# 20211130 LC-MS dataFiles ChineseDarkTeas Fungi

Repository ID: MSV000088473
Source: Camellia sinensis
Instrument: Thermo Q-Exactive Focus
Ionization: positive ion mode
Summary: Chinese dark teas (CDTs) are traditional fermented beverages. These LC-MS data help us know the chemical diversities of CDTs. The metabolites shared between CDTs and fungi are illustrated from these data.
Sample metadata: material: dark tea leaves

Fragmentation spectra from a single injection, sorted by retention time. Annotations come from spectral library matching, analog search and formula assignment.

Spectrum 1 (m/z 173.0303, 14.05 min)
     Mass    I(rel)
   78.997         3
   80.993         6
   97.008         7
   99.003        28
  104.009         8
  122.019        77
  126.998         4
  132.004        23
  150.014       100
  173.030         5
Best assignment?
Unassigned.

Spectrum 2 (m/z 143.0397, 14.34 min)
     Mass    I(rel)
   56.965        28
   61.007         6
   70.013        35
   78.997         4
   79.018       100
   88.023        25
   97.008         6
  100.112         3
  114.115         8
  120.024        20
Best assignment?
No confident match or formula.

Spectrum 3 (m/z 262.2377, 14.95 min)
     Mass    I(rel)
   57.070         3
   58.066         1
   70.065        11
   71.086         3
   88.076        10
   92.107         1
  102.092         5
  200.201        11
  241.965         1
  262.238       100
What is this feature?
The ion is C14H32NO3+. Class: Organonitrogen compounds.
Peak assignments: m/z 57.070 C4H9+ | m/z 58.066 C3H8N+ | m/z 70.065 C4H8N+ | m/z 71.086 C5H11+ | m/z 88.076 C4H10NO+ | m/z 102.092 C5H12NO+ | m/z 200.201 C12H26NO+ (loss of C2H6O2) | m/z 262.238 precursor

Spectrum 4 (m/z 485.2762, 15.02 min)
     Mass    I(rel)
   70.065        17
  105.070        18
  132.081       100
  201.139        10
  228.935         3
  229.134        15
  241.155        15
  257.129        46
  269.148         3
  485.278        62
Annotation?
The ion is C26H37N4O5+.
Peak assignments: m/z 70.065 C4H8N+ | m/z 105.070 C8H9+ | m/z 132.081 C9H10N+ | m/z 201.139 C13H17N2+ | m/z 229.134 C14H17N2O+ | m/z 241.155 C12H21N2O3+ | m/z 257.129 C15H17N2O2+ | m/z 485.278 precursor

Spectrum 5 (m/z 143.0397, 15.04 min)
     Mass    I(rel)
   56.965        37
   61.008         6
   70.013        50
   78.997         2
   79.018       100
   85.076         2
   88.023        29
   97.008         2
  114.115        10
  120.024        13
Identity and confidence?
No annotation.

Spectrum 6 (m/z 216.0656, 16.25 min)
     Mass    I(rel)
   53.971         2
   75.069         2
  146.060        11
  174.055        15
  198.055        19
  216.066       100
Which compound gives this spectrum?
C12H10NO3+; most likely C12H9NO3 as [M+H]+. No structure assigned.
Peak assignments: m/z 146.060 C9H8NO+ (loss of C3H2O2) | m/z 174.055 C10H8NO2+ (loss of C2H2O) | m/z 198.055 C12H8NO2+ (loss of H2O) | m/z 216.066 precursor
Ranked candidates for C12H9NO3 [M+H]+: 1-(4-acetylphenyl)pyrrole-2,5-dione, CC(=O)c1ccc(N2C(=O)C=CC2=O)cc1 (0.19) | N-(5,8-dioxonaphthalen-1-yl)acetamide, CC(=O)Nc1cccc2c1C(=O)C=CC2=O (0.05) | not listed (0.76)

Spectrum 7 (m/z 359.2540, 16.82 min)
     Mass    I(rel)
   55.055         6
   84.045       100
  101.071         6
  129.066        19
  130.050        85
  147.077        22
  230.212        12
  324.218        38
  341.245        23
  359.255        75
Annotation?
C18H35N2O5+; most likely C18H34N2O5 as [M+H]+. No structure assigned.
Peak assignments: m/z 55.055 C4H7+ | m/z 84.045 C4H6NO+ | m/z 101.071 C4H9N2O+ | m/z 129.066 C5H9N2O2+ | m/z 130.050 C5H8NO3+ | m/z 147.077 C5H11N2O3+ | m/z 230.212 C13H28NO2+ | m/z 324.218 C18H30NO4+ (loss of H2O + NH3) | m/z 359.255 precursor

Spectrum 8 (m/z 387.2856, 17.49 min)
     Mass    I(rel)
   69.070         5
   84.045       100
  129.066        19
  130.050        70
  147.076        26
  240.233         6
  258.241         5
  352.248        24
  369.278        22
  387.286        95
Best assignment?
C20H39N2O5+; most likely C20H38N2O5 as [M+H]+. No structure assigned.
Peak assignments: m/z 69.070 C5H9+ | m/z 84.045 C4H6NO+ | m/z 129.066 C5H9N2O2+ | m/z 130.050 C5H8NO3+ | m/z 147.076 C5H11N2O3+ | m/z 240.233 C15H30NO+ | m/z 387.286 precursor

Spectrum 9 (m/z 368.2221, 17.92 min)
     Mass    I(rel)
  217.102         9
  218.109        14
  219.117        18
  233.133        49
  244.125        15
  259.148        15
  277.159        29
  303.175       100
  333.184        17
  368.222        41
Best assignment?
Ion formula probably C23H30NO3+.
Peak assignments: m/z 218.109 C17H14+• | m/z 219.117 C17H15+ | m/z 233.133 C18H17+ | m/z 259.148 C20H19+ | m/z 277.159 C20H21O+ (loss of C3H9NO2) | m/z 303.175 C22H23O+ (loss of CH7NO2) | m/z 368.222 precursor

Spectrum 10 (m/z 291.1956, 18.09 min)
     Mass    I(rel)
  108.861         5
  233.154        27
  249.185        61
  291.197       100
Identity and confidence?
The ion is C18H27O3+.
Peak assignments: m/z 233.154 C15H21O2+ (loss of C3H6O) | m/z 249.185 C16H25O2+ (loss of C2H2O) | m/z 291.197 precursor

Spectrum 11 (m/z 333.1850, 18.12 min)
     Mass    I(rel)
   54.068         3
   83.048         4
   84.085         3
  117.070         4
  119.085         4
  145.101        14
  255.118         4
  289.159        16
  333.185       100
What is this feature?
The ion is C23H25O2+.
Peak assignments: m/z 83.048 C5H7O+ | m/z 117.070 C9H9+ | m/z 119.085 C9H11+ | m/z 145.101 C11H13+ | m/z 255.118 C20H15+ (loss of C3H10O2) | m/z 289.159 C21H21O+ (loss of C2H4O) | m/z 333.185 precursor

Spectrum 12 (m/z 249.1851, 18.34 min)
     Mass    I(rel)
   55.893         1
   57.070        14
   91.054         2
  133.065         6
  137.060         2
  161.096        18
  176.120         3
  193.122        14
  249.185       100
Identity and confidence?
The ion is C16H25O2+.
Peak assignments: m/z 57.070 C4H9+ | m/z 91.054 C7H7+ | m/z 133.065 C9H9O+ | m/z 137.060 C8H9O2+ | m/z 161.096 C11H13O+ (loss of C5H12O) | m/z 176.120 C12H16O+• | m/z 193.122 C12H17O2+ (loss of C4H8) | m/z 249.185 precursor

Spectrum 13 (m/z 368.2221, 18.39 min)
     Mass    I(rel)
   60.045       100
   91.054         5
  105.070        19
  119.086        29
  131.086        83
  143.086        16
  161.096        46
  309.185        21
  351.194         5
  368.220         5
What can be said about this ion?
The ion is C23H30NO3+.
Peak assignments: m/z 60.045 C2H6NO+ | m/z 91.054 C7H7+ | m/z 105.070 C8H9+ | m/z 119.086 C9H11+ | m/z 131.086 C10H11+ | m/z 143.086 C11H11+ | m/z 161.096 C11H13O+ | m/z 309.185 C21H25O2+ (loss of C2H5NO) | m/z 368.220 precursor

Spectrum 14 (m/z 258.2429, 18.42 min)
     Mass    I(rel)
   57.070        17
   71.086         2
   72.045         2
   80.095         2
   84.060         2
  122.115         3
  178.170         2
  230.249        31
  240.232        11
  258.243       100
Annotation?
C15H32NO2+; most likely C15H31NO2 as [M+H]+. No structure assigned.
Peak assignments: m/z 57.070 C4H9+ | m/z 71.086 C5H11+ | m/z 72.045 C3H6NO+ | m/z 230.249 C14H32NO+ (loss of CO) | m/z 240.232 C15H30NO+ (loss of H2O) | m/z 258.243 precursor
Ranked candidates for C15H31NO2 [M+H]+: CCCCCCCCCCCCN(C=O)CCO (in silico) (0.20) | not listed (0.80)

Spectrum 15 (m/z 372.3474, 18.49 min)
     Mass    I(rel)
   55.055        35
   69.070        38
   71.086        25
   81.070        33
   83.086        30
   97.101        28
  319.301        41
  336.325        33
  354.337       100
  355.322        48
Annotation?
C22H46NO3+; most likely C22H45NO3 as [M+H]+. No structure assigned.
Peak assignments: m/z 55.055 C4H7+ | m/z 69.070 C5H9+ | m/z 71.086 C5H11+ | m/z 81.070 C6H9+ | m/z 83.086 C6H11+ | m/z 97.101 C7H13+ | m/z 319.301 C22H39O+ (loss of 2 H2O + NH3) | m/z 354.337 C22H44NO2+ (loss of H2O) | m/z 355.322 C22H43O3+ (loss of NH3)

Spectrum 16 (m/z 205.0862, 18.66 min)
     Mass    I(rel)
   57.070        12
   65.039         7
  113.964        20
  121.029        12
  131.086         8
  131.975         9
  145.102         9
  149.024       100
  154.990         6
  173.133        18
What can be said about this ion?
The ion is C12H13O3+.
Peak assignments: m/z 57.070 C4H9+ | m/z 65.039 C5H5+ | m/z 121.029 C7H5O2+ (loss of C5H8O) | m/z 131.086 C10H11+ (loss of C2H2O3) | m/z 149.024 C8H5O3+ (loss of C4H8)

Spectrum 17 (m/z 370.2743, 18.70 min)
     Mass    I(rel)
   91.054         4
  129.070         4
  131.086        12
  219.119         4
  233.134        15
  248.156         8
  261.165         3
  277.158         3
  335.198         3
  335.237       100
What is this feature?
The ion is C24H36NO2+.
Peak assignments: m/z 131.086 C10H11+ | m/z 335.237 C24H31O+ (loss of H2O + NH3)

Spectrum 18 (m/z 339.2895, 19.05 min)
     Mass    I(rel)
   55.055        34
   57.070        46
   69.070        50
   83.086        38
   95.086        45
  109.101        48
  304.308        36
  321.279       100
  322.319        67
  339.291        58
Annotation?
The ion is C21H39O3+.
Peak assignments: m/z 55.055 C4H7+ | m/z 57.070 C4H9+ | m/z 69.070 C5H9+ | m/z 83.086 C6H11+ | m/z 95.086 C7H11+ | m/z 109.101 C8H13+ | m/z 321.279 C21H37O2+ (loss of H2O) | m/z 339.291 precursor

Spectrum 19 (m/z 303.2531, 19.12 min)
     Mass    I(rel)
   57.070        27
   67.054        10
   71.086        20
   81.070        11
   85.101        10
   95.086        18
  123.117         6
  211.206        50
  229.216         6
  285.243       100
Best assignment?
C17H34O4, seen as [M+H]+: MG 14:0.
Peak assignments: m/z 57.070 C4H9+ | m/z 67.054 C5H7+ | m/z 71.086 C5H11+ | m/z 81.070 C6H9+ | m/z 85.101 C6H13+ | m/z 95.086 C7H11+ | m/z 123.117 C9H15+ | m/z 211.206 C14H27O+ (loss of C3H8O3) | m/z 229.216 C14H29O2+ (loss of C3H6O2) | m/z 285.243 C17H33O3+ (loss of H2O)

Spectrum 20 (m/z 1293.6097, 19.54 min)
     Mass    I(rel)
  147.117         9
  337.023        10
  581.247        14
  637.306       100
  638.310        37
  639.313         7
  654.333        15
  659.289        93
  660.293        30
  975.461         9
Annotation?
No annotation.
